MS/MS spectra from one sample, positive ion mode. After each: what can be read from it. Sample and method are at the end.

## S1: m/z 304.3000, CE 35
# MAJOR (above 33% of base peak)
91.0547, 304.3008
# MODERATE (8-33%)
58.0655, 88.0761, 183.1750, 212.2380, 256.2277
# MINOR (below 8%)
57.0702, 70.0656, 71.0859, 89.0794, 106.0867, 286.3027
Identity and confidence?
Benzododecinium, CCCCCCCCCCCC[N+](C)(C)Cc1ccccc1 or a close isomer (C21H38N, [M]+). Likely class: Benzene and substituted derivatives. (p = 0.93). RT = 1.4 min.
Chance of each structure for C21H38N [M]+: Benzododecinium, CCCCCCCCCCCC[N+](C)(C)Cc1ccccc1 (93%) | other (7%)
Peaks: 57.0702 C4H9+ | 58.0655 C3H8N+ | 70.0656 C4H8N+ | 91.0547 C7H7+ | 212.2380 C14H30N+ | 304.3008 precursor

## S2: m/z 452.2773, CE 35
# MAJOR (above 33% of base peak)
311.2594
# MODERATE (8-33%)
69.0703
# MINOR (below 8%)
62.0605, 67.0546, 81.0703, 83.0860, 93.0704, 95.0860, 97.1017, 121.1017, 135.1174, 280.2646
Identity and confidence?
lysophosphatidylethanolamine; LPE 16:1; C21H42NO7P; [M+H]+. RT = 1.4 min.
Peaks: 62.0605 C2H8NO+ | 67.0546 C5H7+ | 69.0703 C5H9+ | 81.0703 C6H9+ | 83.0860 C6H11+ | 95.0860 C7H11+ | 97.1017 C7H13+ | 121.1017 C9H13+ | 280.2646 C18H34NO+ | 311.2594 C19H35O3+

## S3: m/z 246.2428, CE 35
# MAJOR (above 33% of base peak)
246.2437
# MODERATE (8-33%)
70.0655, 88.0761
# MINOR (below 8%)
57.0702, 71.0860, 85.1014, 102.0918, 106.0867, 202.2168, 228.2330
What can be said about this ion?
Composition C14H32NO2+; not identified further. (p = 1.00). RT = 1.4 min.
Peaks: 57.0702 C4H9+ | 71.0860 C5H11+ | 85.1014 C6H13+ | 202.2168 C12H28NO+ | 228.2330 C14H30NO+ | 246.2437 precursor

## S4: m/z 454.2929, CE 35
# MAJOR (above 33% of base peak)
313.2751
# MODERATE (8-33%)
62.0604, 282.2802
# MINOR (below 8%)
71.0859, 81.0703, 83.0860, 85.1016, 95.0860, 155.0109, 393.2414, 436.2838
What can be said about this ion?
Lipid: LPE 16:0 (C21H44NO7P, [M+H]+). RT = 1.4 min.
Peaks: 62.0604 C2H8NO+ | 71.0859 C5H11+ | 85.1016 C6H13+ | 95.0860 C7H11+ | 155.0109 C3H8O5P+ | 282.2802 C18H36NO+ | 313.2751 C19H37O3+ | 393.2414 C19H38O6P+ | 436.2838 C21H43NO6P+

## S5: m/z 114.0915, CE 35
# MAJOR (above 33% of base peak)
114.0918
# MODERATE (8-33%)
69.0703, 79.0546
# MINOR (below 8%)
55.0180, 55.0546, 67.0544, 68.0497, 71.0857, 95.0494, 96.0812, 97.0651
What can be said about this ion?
Composition C6H12NO+; not identified further. (p = 1.00). RT = 1.7 min.
Peaks: 55.0180 C3H3O+ | 55.0546 C4H7+ | 67.0544 C5H7+ | 68.0497 C4H6N+ | 69.0703 C5H9+ | 71.0857 C5H11+ | 79.0546 C6H7+ | 96.0812 C6H10N+ | 97.0651 C6H9O+ | 114.0918 precursor

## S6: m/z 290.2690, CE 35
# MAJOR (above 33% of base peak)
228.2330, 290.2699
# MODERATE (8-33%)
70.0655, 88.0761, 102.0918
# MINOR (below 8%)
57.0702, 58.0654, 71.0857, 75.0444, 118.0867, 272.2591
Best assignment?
Composition C16H36NO3+; not identified further. Likely class: Organonitrogen compounds. (p = 1.00). RT = 1.9 min.
Peaks: 57.0702 C4H9+ | 70.0655 C4H8N+ | 88.0761 C4H10NO+ | 102.0918 C5H12NO+ | 118.0867 C5H12NO2+ | 228.2330 C14H30NO+ | 272.2591 C16H34NO2+ | 290.2699 precursor

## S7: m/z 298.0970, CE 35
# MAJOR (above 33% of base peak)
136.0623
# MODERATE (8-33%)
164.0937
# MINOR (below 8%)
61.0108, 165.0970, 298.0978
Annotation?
Level 2: 5'-methylthioadenosine | C11H15N5O3S | [M+H]+ | CSCC1OC(n2cnc3c(N)ncnc32)C(O)C1O. RT = 1.5 min.
Peaks: 61.0108 C2H5S+ | 136.0623 C5H6N5+ protonated adenine | 298.0978 precursor

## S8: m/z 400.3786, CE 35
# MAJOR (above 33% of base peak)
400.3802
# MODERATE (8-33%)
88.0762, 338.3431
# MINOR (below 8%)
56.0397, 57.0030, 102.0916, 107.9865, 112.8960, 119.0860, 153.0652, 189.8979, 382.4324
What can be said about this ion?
Composition C24H50NO3+; not identified further. (p = 0.93). RT = 1.5 min.
Chance of each structure for C24H49NO3 [M+H]+: CCCCCCCCC=CCCCCCCCCN(CCO)CCOCCO (16%) | N,N-bis(2-hydroxyethyl)-3,7,11,15-tetramethylhexadecanamide, CC(C)CCCC(C)CCCC(C)CCCC(C)CC(=O)N(CCO)CCO (4%) | N,N-bis(1-hydroxyethyl)-3,7,11,15-tetramethylhexadecanamide, CC(C)CCCC(C)CCCC(C)CCCC(C)CC(=O)N(C(C)O)C(C)O (3%) | other (77%)
Peaks: 88.0762 C4H10NO+ | 102.0916 C5H12NO+ | 119.0860 C9H11+ | 338.3431 C22H44NO+ | 400.3802 precursor

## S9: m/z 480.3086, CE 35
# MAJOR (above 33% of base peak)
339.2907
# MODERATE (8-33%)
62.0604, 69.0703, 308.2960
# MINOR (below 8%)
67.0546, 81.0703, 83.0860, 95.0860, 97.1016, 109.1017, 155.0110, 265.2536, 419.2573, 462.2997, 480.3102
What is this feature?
LPE 18:1, C23H46NO7P, [M+H]+; lysophosphatidylethanolamine by its class-specific fragments. RT = 1.4 min.
Peaks: 62.0604 C2H8NO+ | 67.0546 C5H7+ | 69.0703 C5H9+ | 81.0703 C6H9+ | 83.0860 C6H11+ | 95.0860 C7H11+ | 97.1016 C7H13+ | 155.0110 C3H8O5P+ | 308.2960 C20H38NO+ | 339.2907 C21H39O3+ | 462.2997 C23H45NO6P+ | 480.3102 precursor

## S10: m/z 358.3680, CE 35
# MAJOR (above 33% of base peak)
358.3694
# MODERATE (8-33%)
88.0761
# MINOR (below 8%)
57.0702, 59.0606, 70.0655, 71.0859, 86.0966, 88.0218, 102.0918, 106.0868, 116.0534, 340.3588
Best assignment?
Composition C22H48NO2+; not identified further. (p = 1.00). RT = 1.4 min.
Peaks: 57.0702 C4H9+ | 71.0859 C5H11+ | 340.3588 C22H46NO+ | 358.3694 precursor

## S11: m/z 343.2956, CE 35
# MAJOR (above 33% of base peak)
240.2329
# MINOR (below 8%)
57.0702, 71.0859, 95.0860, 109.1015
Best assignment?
Level 2: Lauramidopropyl betaine | C19H39N2O3 | [M]+ | CCCCCCCCCCCC(=O)NCCC[N+](C)(C)CC(=O)O Chain, branch and double-bond positions are not determined. Compound class: Carboxylic acids and derivatives. RT = 1.4 min.
Peaks: 57.0702 C4H9+ | 71.0859 C5H11+ | 95.0860 C7H11+ | 109.1015 C8H13+ | 240.2329 C15H30NO+

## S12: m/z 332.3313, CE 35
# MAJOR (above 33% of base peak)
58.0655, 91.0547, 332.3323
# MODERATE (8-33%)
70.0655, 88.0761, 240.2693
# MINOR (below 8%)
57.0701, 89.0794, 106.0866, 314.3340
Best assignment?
Benzyl-dimethyl-tetradecylammonium, CCCCCCCCCCCCCC[N+](C)(C)Cc1ccccc1 or a close isomer (C23H42N, [M]+). (p = 0.93). RT = 1.4 min.
Chance of each structure for C23H42N [M]+: Benzyl-dimethyl-tetradecylammonium, CCCCCCCCCCCCCC[N+](C)(C)Cc1ccccc1 (93%) | other (7%)
Peaks: 57.0701 C4H9+ | 58.0655 C3H8N+ | 70.0655 C4H8N+ | 91.0547 C7H7+ | 240.2693 C16H34N+ | 332.3323 precursor

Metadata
Organism or sample type: Vibrio cholerae
MS platform: Thermo Fusion Orbitrap
Strain: N16961 background
Material: bacterial cells
Method: hilic pos
Dataset: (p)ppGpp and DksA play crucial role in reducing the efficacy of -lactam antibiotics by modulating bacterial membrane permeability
